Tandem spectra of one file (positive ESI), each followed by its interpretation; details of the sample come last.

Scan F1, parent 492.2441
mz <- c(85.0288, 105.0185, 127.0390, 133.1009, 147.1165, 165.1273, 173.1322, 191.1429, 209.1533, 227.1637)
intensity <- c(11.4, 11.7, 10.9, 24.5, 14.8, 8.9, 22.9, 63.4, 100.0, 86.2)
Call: Likely formula C22H34O11 ([M+NH4]+, ion C22H38NO11+). (p = 0.99). RT 4.8 min.
Peaks: 227.1637 C13H23O3+; 209.1533 C13H21O2+; 191.1429 C13H19O+; 173.1322 C13H17+; 165.1273 C11H17O+; 147.1165 C11H15+; 133.1009 C10H13+; 127.0390 C6H7O3+; 105.0185 C3H5O4+; 85.0288 C4H5O2+

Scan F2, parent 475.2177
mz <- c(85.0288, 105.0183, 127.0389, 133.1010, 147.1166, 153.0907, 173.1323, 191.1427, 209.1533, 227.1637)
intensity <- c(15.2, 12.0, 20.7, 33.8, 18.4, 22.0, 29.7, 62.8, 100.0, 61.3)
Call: Likely formula C22H34O11 ([M+H]+, ion C22H35O11+). (p = 0.85). RT 4.5 min.
Peaks: 227.1637 C13H23O3+; 209.1533 C13H21O2+; 191.1427 C13H19O+; 173.1323 C13H17+; 153.0907 C9H13O2+; 147.1166 C11H15+; 133.1010 C10H13+; 127.0389 C6H7O3+; 105.0183 C3H5O4+; 85.0288 C4H5O2+

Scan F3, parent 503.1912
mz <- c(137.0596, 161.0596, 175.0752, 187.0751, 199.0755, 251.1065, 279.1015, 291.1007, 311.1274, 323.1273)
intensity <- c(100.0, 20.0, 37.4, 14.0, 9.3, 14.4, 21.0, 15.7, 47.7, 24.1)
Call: Ion formula C26H31O10+; adduct and structure open. (p = 1.00). RT 4.4 min.
Peaks: 323.1273 C20H19O4+; 311.1274 C19H19O4+; 291.1007 C19H15O3+; 279.1015 C18H15O3+; 251.1065 C17H15O2+; 199.0755 C13H11O2+; 187.0751 C12H11O2+; 175.0752 C11H11O2+; 161.0596 C10H9O2+; 137.0596 C8H9O2+

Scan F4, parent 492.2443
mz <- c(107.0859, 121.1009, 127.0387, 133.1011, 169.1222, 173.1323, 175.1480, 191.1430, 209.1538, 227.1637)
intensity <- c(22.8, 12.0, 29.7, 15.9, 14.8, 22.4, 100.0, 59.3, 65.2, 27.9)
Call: Likely formula C22H34O11 ([M+NH4]+, ion C22H38NO11+). (p = 0.94). RT 4.5 min.
Peaks: 227.1637 C13H23O3+; 209.1538 C13H21O2+; 191.1430 C13H19O+; 175.1480 C13H19+; 173.1323 C13H17+; 169.1222 C10H17O2+; 133.1011 C10H13+; 127.0387 C6H7O3+; 121.1009 C9H13+; 107.0859 C8H11+

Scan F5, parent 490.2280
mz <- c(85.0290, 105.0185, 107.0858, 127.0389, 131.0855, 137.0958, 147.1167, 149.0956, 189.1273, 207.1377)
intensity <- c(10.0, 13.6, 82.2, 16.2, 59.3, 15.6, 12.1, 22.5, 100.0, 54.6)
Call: Likely formula C22H32O11 ([M+NH4]+, ion C22H36NO11+). (p = 0.96). RT 4.6 min.
Peaks: 207.1377 C13H19O2+; 189.1273 C13H17O+; 149.0956 C10H13O+; 147.1167 C11H15+; 137.0958 C9H13O+; 131.0855 C10H11+; 127.0389 C6H7O3+; 107.0858 C8H11+; 105.0185 C3H5O4+; 85.0290 C4H5O2+

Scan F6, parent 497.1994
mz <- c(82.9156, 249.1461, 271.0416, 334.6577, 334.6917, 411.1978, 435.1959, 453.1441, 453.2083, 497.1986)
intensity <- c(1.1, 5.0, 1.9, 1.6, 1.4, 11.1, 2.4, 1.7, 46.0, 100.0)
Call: Likely formula C22H34O11 ([M+Na]+, ion C22H34NaO11+). (p = 0.92). RT 4.8 min.
Peaks: 497.1986 C22H34NaO11+ (precursor); 453.2083 C21H34NaO9+; 411.1978 C19H32NaO8+; 271.0416 C9H12NaO8+; 249.1461 C13H22NaO3+

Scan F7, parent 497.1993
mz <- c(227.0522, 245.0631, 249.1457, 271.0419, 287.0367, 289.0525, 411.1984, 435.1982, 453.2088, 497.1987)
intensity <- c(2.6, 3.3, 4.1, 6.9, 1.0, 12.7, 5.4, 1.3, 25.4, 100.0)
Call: Likely formula C22H34O11 ([M+Na]+, ion C22H34NaO11+). (p = 0.95). RT 4.6 min.
Peaks: 497.1987 C22H34NaO11+ (precursor); 453.2088 C21H34NaO9+; 435.1982 C21H32NaO8+; 411.1984 C19H32NaO8+; 289.0525 C9H14NaO9+; 271.0419 C9H12NaO8+; 249.1457 C13H22NaO3+; 245.0631 C8H14NaO7+; 227.0522 C8H12NaO6+

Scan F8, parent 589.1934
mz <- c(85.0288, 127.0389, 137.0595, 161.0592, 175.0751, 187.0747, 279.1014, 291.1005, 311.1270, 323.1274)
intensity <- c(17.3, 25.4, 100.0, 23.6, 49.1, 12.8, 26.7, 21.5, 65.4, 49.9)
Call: Ion formula C29H33O13+; adduct and structure open. (p = 0.99). RT 4.7 min.
Peaks: 323.1274 C20H19O4+; 311.1270 C19H19O4+; 291.1005 C19H15O3+; 279.1014 C18H15O3+; 187.0747 C12H11O2+; 175.0751 C11H11O2+; 161.0592 C10H9O2+; 137.0595 C8H9O2+; 127.0389 C6H7O3+; 85.0288 C4H5O2+

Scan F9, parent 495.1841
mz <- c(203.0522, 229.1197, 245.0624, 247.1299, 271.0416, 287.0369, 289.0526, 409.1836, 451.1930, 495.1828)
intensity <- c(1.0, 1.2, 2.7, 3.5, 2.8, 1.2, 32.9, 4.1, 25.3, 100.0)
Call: Likely formula C22H32O11 ([M+Na]+, ion C22H32NaO11+). (p = 0.96). RT 4.5 min.
Peaks: 495.1828 C22H32NaO11+ (precursor); 451.1930 C21H32NaO9+; 409.1836 C19H30NaO8+; 289.0526 C9H14NaO9+; 271.0416 C9H12NaO8+; 247.1299 C13H20NaO3+; 245.0624 C8H14NaO7+

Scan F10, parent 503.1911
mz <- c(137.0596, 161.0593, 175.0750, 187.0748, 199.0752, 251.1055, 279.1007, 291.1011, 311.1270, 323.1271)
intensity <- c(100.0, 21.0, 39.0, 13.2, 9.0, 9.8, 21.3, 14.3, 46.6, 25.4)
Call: Ion formula C26H31O10+; adduct and structure open. (p = 1.00). RT 4.4 min.
Peaks: 323.1271 C20H19O4+; 311.1270 C19H19O4+; 291.1011 C19H15O3+; 279.1007 C18H15O3+; 199.0752 C13H11O2+; 187.0748 C12H11O2+; 175.0750 C11H11O2+; 161.0593 C10H9O2+; 137.0596 C8H9O2+

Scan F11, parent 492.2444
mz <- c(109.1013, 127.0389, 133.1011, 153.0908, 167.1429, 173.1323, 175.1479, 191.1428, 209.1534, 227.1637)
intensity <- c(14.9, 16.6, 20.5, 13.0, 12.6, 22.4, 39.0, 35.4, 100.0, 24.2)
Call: Likely formula C22H34O11 ([M+NH4]+, ion C22H38NO11+). (p = 0.96). RT 4.6 min.
Peaks: 227.1637 C13H23O3+; 209.1534 C13H21O2+; 191.1428 C13H19O+; 175.1479 C13H19+; 173.1323 C13H17+; 167.1429 C11H19O+; 153.0908 C9H13O2+; 133.1011 C10H13+; 127.0389 C6H7O3+; 109.1013 C8H13+

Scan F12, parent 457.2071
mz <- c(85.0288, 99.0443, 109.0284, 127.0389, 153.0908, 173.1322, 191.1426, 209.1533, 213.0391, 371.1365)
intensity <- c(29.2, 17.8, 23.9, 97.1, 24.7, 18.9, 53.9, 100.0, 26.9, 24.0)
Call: Likely formula C22H32O10 ([M+H]+, ion C22H33O10+). (p = 0.88). RT 4.6 min.
Peaks: 213.0391 C9H9O6+; 209.1533 C13H21O2+; 191.1426 C13H19O+; 173.1322 C13H17+; 153.0908 C9H13O2+; 127.0389 C6H7O3+; 109.0284 C6H5O2+; 99.0443 C5H7O2+; 85.0288 C4H5O2+

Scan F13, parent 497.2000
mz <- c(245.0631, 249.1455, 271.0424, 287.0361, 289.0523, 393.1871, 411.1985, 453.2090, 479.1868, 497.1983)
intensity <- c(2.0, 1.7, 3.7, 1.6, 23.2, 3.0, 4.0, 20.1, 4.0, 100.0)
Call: Likely formula C22H34O11 ([M+Na]+, ion C22H34NaO11+). (p = 0.93). RT 4.4 min.
Peaks: 497.1983 C22H34NaO11+ (precursor); 479.1868 C22H32NaO10+; 453.2090 C21H34NaO9+; 411.1985 C19H32NaO8+; 393.1871 C19H30NaO7+; 289.0523 C9H14NaO9+; 271.0424 C9H12NaO8+; 249.1455 C13H22NaO3+; 245.0631 C8H14NaO7+

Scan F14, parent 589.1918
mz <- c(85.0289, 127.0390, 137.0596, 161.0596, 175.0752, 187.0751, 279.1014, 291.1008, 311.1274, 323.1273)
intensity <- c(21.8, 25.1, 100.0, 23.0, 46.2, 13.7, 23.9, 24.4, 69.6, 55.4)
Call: Ion formula C29H33O13+; adduct and structure open. (p = 0.99). RT 4.7 min.
Peaks: 323.1273 C20H19O4+; 311.1274 C19H19O4+; 291.1008 C19H15O3+; 279.1014 C18H15O3+; 187.0751 C12H11O2+; 175.0752 C11H11O2+; 161.0596 C10H9O2+; 137.0596 C8H9O2+; 127.0390 C6H7O3+; 85.0289 C4H5O2+

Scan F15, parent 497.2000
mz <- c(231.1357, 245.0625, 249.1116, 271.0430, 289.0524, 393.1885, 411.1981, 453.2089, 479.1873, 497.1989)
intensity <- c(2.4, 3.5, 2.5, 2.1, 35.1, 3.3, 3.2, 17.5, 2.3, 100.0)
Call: Likely formula C22H34O11 ([M+Na]+, ion C22H34NaO11+). (p = 0.97). RT 4.4 min.
Peaks: 497.1989 C22H34NaO11+ (precursor); 479.1873 C22H32NaO10+; 453.2089 C21H34NaO9+; 411.1981 C19H32NaO8+; 393.1885 C19H30NaO7+; 289.0524 C9H14NaO9+; 271.0430 C9H12NaO8+; 249.1116 C14H17O4+; 245.0625 C8H14NaO7+; 231.1357 C13H20NaO2+

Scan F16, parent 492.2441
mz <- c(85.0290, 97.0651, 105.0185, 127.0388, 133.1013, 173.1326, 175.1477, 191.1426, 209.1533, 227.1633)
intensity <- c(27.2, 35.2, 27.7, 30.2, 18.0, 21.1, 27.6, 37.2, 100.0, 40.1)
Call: Likely formula C22H34O11 ([M+NH4]+, ion C22H38NO11+). (p = 0.95). RT 4.6 min.
Peaks: 227.1633 C13H23O3+; 209.1533 C13H21O2+; 191.1426 C13H19O+; 175.1477 C13H19+; 173.1326 C13H17+; 133.1013 C10H13+; 127.0388 C6H7O3+; 105.0185 C3H5O4+; 97.0651 C6H9O+; 85.0290 C4H5O2+

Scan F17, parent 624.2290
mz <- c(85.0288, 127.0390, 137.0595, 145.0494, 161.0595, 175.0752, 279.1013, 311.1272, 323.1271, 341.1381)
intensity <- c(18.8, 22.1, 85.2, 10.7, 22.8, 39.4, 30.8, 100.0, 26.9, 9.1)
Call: Likely formula C29H34O14 ([M+NH4]+, ion C29H38NO14+). Class: 2-arylbenzofuran flavonoids. (p = 0.98). RT 4.7 min.
Peaks: 341.1381 C20H21O5+; 323.1271 C20H19O4+; 311.1272 C19H19O4+; 279.1013 C18H15O3+; 175.0752 C11H11O2+; 161.0595 C10H9O2+; 145.0494 C6H9O4+; 137.0595 C8H9O2+; 127.0390 C6H7O3+; 85.0288 C4H5O2+

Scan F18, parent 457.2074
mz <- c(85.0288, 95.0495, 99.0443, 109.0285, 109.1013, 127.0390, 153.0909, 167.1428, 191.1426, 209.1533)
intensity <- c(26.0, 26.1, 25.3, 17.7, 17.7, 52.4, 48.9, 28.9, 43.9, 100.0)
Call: Likely formula C22H32O10 ([M+H]+, ion C22H33O10+). (p = 0.92). RT 4.5 min.
Peaks: 209.1533 C13H21O2+; 191.1426 C13H19O+; 167.1428 C11H19O+; 153.0909 C9H13O2+; 127.0390 C6H7O3+; 109.1013 C8H13+; 109.0285 C6H5O2+; 99.0443 C5H7O2+; 95.0495 C6H7O+; 85.0288 C4H5O2+

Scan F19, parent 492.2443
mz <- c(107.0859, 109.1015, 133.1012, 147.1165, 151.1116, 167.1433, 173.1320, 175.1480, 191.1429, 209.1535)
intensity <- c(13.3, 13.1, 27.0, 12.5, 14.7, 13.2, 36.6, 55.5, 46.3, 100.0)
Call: Likely formula C22H34O11 ([M+NH4]+, ion C22H38NO11+). (p = 0.94). RT 4.4 min.
Peaks: 209.1535 C13H21O2+; 191.1429 C13H19O+; 175.1480 C13H19+; 173.1320 C13H17+; 167.1433 C11H19O+; 151.1116 C10H15O+; 147.1165 C11H15+; 133.1012 C10H13+; 109.1015 C8H13+; 107.0859 C8H11+

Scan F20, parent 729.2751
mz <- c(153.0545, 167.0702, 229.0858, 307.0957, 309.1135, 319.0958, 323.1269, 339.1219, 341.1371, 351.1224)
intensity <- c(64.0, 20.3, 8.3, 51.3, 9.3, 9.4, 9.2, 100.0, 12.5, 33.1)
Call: Ion formula C37H45O15+; adduct and structure open. (p = 0.92). RT 4.8 min.
Peaks: 351.1224 C21H19O5+; 341.1371 C20H21O5+; 339.1219 C20H19O5+; 323.1269 C20H19O4+; 319.0958 C20H15O4+; 309.1135 C19H17O4+; 307.0957 C19H15O4+; 229.0858 C14H13O3+; 167.0702 C9H11O3+; 153.0545 C8H9O3+

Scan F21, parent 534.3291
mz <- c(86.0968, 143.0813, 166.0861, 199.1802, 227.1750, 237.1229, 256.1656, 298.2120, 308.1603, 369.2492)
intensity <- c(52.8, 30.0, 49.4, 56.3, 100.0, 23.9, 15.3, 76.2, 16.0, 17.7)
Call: Likely formula C27H43N5O6 ([M+H]+, ion C27H44N5O6+). Class: Polypeptides. (p = 1.00). RT 4.7 min.
Peaks: 369.2492 C18H33N4O4+; 308.1603 C15H22N3O4+; 298.2120 C15H28N3O3+; 256.1656 C12H22N3O3+; 237.1229 C12H17N2O3+; 227.1750 C12H23N2O2+; 199.1802 C11H23N2O+; 166.0861 C9H12NO2+; 143.0813 C6H11N2O2+; 86.0968 C5H12N+
Chance of each structure for C27H43N5O6 [M+H]+: 0.08 CC(C)CC(N)C(=O)NC(CC(C)C)C(=O)NC(C)C(=O)NC(C)C(=O)NC(Cc1ccccc1)C(=O)O (in silico); 0.03 CCC(C)C(N)C(=O)NC(CC(C)C)C(=O)NC(C)C(=O)NC(C)C(=O)NC(Cc1ccccc1)C(=O)O (in silico); 0.89 none of these

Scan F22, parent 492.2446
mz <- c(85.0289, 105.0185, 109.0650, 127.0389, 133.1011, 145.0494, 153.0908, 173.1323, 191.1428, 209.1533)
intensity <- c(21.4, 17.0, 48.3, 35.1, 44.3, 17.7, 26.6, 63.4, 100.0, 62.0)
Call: Likely formula C22H34O11 ([M+NH4]+, ion C22H38NO11+). (p = 0.99). RT 4.5 min.
Peaks: 209.1533 C13H21O2+; 191.1428 C13H19O+; 173.1323 C13H17+; 153.0908 C9H13O2+; 145.0494 C6H9O4+; 133.1011 C10H13+; 127.0389 C6H7O3+; 109.0650 C7H9O+; 105.0185 C3H5O4+; 85.0289 C4H5O2+

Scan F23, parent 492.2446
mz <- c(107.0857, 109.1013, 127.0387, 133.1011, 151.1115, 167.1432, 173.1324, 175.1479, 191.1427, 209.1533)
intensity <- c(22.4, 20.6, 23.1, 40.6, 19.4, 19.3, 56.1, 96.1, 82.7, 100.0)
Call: Likely formula C22H34O11 ([M+NH4]+, ion C22H38NO11+). (p = 0.95). RT 4.4 min.
Peaks: 209.1533 C13H21O2+; 191.1427 C13H19O+; 175.1479 C13H19+; 173.1324 C13H17+; 167.1432 C11H19O+; 151.1115 C10H15O+; 133.1011 C10H13+; 127.0387 C6H7O3+; 109.1013 C8H13+; 107.0857 C8H11+

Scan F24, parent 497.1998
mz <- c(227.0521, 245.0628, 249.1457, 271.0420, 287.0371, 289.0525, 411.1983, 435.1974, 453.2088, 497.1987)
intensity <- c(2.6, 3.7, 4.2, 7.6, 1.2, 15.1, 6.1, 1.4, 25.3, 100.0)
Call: Likely formula C22H34O11 ([M+Na]+, ion C22H34NaO11+). (p = 0.95). RT 4.5 min.
Peaks: 497.1987 C22H34NaO11+ (precursor); 453.2088 C21H34NaO9+; 435.1974 C21H32NaO8+; 411.1983 C19H32NaO8+; 289.0525 C9H14NaO9+; 287.0371 C9H12NaO9+; 271.0420 C9H12NaO8+; 249.1457 C13H22NaO3+; 245.0628 C8H14NaO7+; 227.0521 C8H12NaO6+

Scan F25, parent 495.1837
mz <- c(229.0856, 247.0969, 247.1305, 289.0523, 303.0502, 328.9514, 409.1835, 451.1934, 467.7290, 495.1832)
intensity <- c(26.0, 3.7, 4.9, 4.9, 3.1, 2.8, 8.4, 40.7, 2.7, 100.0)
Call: Likely formula C22H32O11 ([M+Na]+, ion C22H32NaO11+). (p = 0.95). RT 4.7 min.
Peaks: 495.1832 C22H32NaO11+ (precursor); 451.1934 C21H32NaO9+; 409.1835 C19H30NaO8+; 289.0523 C9H14NaO9+; 247.1305 C13H20NaO3+; 247.0969 C14H15O4+; 229.0856 C14H13O3+

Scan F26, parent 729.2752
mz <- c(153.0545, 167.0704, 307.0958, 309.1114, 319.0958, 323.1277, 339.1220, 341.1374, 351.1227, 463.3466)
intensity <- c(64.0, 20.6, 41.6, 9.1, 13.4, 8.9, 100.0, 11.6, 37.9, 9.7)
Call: Ion formula C37H45O15+; adduct and structure open. (p = 0.92). RT 4.7 min.
Peaks: 351.1227 C21H19O5+; 341.1374 C20H21O5+; 339.1220 C20H19O5+; 323.1277 C20H19O4+; 319.0958 C20H15O4+; 309.1114 C19H17O4+; 307.0958 C19H15O4+; 167.0704 C9H11O3+; 153.0545 C8H9O3+

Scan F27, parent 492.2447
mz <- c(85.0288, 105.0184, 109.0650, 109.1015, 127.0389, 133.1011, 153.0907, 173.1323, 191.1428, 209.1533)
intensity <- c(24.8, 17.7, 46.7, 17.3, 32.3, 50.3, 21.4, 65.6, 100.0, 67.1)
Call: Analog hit: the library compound | CC(=O)CCC1=C(C)C(OC2OC(CO)C(O)C(O)C2O)C(O)CC1(C)C | [M+NH4]+ | delta +86.0004 | +C3H2O3. Likely C22H34O11, observed as [M+NH4]+. The scaffold is a hypothesis. RT 4.5 min.
Peaks: 209.1533 C13H21O2+; 191.1428 C13H19O+; 173.1323 C13H17+; 133.1011 C10H13+; 109.1015 C8H13+; 109.0650 C7H9O+; 85.0288 C4H5O2+

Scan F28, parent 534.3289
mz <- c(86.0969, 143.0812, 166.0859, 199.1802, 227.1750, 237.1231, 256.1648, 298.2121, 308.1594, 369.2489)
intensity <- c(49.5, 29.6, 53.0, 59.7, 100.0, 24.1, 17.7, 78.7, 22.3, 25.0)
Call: Likely formula C27H43N5O6 ([M+H]+, ion C27H44N5O6+). Class: Polypeptides. (p = 0.99). RT 4.7 min.
Peaks: 369.2489 C18H33N4O4+; 308.1594 C15H22N3O4+; 298.2121 C15H28N3O3+; 256.1648 C12H22N3O3+; 237.1231 C12H17N2O3+; 227.1750 C12H23N2O2+; 199.1802 C11H23N2O+; 166.0859 C9H12NO2+; 143.0812 C6H11N2O2+; 86.0969 C5H12N+
Chance of each structure for C27H43N5O6 [M+H]+: 0.08 CC(C)CC(N)C(=O)NC(CC(C)C)C(=O)NC(C)C(=O)NC(C)C(=O)NC(Cc1ccccc1)C(=O)O (in silico); 0.03 CCC(C)C(N)C(=O)NC(CC(C)C)C(=O)NC(C)C(=O)NC(C)C(=O)NC(Cc1ccccc1)C(=O)O (in silico); 0.89 none of these

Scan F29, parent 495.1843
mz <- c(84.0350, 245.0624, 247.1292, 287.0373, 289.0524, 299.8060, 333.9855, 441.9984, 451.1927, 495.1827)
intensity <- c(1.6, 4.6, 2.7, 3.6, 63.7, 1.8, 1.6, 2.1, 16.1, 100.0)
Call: Likely formula C22H32O11 ([M+Na]+, ion C22H32NaO11+). (p = 0.96). RT 4.5 min.
Peaks: 495.1827 C22H32NaO11+ (precursor); 451.1927 C21H32NaO9+; 289.0524 C9H14NaO9+; 287.0373 C9H12NaO9+; 245.0624 C8H14NaO7+

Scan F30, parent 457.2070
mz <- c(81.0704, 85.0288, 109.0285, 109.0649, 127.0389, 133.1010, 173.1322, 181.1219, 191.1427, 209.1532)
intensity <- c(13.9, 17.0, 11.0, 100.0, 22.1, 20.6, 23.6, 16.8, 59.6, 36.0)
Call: Likely formula C22H32O10 ([M+H]+, ion C22H33O10+). (p = 0.89). RT 4.5 min.
Peaks: 209.1532 C13H21O2+; 191.1427 C13H19O+; 181.1219 C11H17O2+; 173.1322 C13H17+; 133.1010 C10H13+; 127.0389 C6H7O3+; 109.0649 C7H9O+; 109.0285 C6H5O2+; 85.0288 C4H5O2+; 81.0704 C6H9+
Chance of each structure for C22H32O10 [M+H]+: 0.08 CC1=CC(=O)CC(C)(C)C1C=CC(C)OC1OC(COC(=O)CC(=O)O)C(O)C(O)C1O (in silico); 0.04 CC(=O)C=CC1=C(C)CC(OC2OC(COC(=O)CC(=O)O)C(O)C(O)C2O)CC1(C)C (in silico); 0.88 none of these

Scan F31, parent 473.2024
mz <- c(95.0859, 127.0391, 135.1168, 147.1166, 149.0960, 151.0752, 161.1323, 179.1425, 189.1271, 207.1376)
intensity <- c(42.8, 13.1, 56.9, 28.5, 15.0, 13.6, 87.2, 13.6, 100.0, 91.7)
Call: Likely formula C22H32O11 ([M+H]+, ion C22H33O11+). (p = 0.95). RT 4.6 min.
Peaks: 207.1376 C13H19O2+; 189.1271 C13H17O+; 179.1425 C12H19O+; 161.1323 C12H17+; 151.0752 C9H11O2+; 149.0960 C10H13O+; 147.1166 C11H15+; 135.1168 C10H15+; 127.0391 C6H7O3+; 95.0859 C7H11+

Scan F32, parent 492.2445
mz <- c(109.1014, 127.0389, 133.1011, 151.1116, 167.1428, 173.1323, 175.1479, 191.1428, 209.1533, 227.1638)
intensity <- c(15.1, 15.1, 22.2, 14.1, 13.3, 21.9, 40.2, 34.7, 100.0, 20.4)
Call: Likely formula C22H34O11 ([M+NH4]+, ion C22H38NO11+). (p = 0.96). RT 4.5 min.
Peaks: 227.1638 C13H23O3+; 209.1533 C13H21O2+; 191.1428 C13H19O+; 175.1479 C13H19+; 173.1323 C13H17+; 167.1428 C11H19O+; 151.1116 C10H15O+; 133.1011 C10H13+; 127.0389 C6H7O3+; 109.1014 C8H13+

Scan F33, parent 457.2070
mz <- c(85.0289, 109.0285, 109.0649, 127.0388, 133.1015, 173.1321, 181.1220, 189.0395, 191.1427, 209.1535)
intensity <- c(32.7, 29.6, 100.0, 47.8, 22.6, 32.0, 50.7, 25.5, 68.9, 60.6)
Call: Likely formula C22H32O10 ([M+H]+, ion C22H33O10+). (p = 0.86). RT 4.5 min.
Peaks: 209.1535 C13H21O2+; 191.1427 C13H19O+; 189.0395 C7H9O6+; 181.1220 C11H17O2+; 173.1321 C13H17+; 133.1015 C10H13+; 127.0388 C6H7O3+; 109.0649 C7H9O+; 109.0285 C6H5O2+; 85.0289 C4H5O2+
Chance of each structure for C22H32O10 [M+H]+: 0.08 CC1=CC(=O)CC(C)(C)C1C=CC(C)OC1OC(COC(=O)CC(=O)O)C(O)C(O)C1O (in silico); 0.04 CC(=O)C=CC1=C(C)CC(OC2OC(COC(=O)CC(=O)O)C(O)C(O)C2O)CC1(C)C (in silico); 0.88 none of these

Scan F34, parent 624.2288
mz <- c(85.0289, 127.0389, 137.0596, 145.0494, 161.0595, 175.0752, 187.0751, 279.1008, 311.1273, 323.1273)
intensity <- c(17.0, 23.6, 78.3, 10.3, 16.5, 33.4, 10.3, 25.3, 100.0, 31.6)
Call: Likely formula C29H34O14 ([M+NH4]+, ion C29H38NO14+). (p = 0.98). RT 4.7 min.
Peaks: 323.1273 C20H19O4+; 311.1273 C19H19O4+; 279.1008 C18H15O3+; 187.0751 C12H11O2+; 175.0752 C11H11O2+; 161.0595 C10H9O2+; 145.0494 C6H9O4+; 137.0596 C8H9O2+; 127.0389 C6H7O3+; 85.0289 C4H5O2+

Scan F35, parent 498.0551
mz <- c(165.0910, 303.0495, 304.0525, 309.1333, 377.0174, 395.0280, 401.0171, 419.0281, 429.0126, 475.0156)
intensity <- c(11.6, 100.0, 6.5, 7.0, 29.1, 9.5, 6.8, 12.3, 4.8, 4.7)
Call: No annotation. RT 4.6 min.

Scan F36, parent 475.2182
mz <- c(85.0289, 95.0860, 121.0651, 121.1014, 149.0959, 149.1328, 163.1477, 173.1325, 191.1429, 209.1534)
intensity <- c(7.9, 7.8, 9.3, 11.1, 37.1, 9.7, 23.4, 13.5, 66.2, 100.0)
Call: Ion formula C22H35O11+; adduct and structure open. (p = 1.00). RT 4.6 min.
Peaks: 209.1534 C13H21O2+; 191.1429 C13H19O+; 173.1325 C13H17+; 163.1477 C12H19+; 149.1328 C11H17+; 149.0959 C10H13O+; 121.1014 C9H13+; 121.0651 C8H9O+; 95.0860 C7H11+; 85.0289 C4H5O2+

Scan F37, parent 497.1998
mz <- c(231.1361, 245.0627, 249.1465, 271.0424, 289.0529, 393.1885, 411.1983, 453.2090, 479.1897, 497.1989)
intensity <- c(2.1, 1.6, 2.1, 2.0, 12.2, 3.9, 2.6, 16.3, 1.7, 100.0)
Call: Likely formula C22H34O11 ([M+Na]+, ion C22H34NaO11+). (p = 0.93). RT 4.4 min.
Peaks: 497.1989 C22H34NaO11+ (precursor); 479.1897 C22H32NaO10+; 453.2090 C21H34NaO9+; 411.1983 C19H32NaO8+; 393.1885 C19H30NaO7+; 289.0529 C9H14NaO9+; 271.0424 C9H12NaO8+; 249.1465 C13H22NaO3+; 245.0627 C8H14NaO7+; 231.1361 C13H20NaO2+

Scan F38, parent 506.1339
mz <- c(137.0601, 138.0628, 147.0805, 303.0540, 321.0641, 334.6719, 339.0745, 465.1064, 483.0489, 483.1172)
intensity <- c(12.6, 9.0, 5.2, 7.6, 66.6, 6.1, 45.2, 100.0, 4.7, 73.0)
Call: Unassigned. RT 4.5 min.

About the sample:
Source: Anethum foeniculum
Instrument: Orbitrap Fusion
Study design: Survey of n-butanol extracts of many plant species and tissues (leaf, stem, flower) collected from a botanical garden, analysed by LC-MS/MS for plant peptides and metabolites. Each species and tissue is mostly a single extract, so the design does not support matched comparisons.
Material: leaf
Setting: botanical garden, adult live plants
Data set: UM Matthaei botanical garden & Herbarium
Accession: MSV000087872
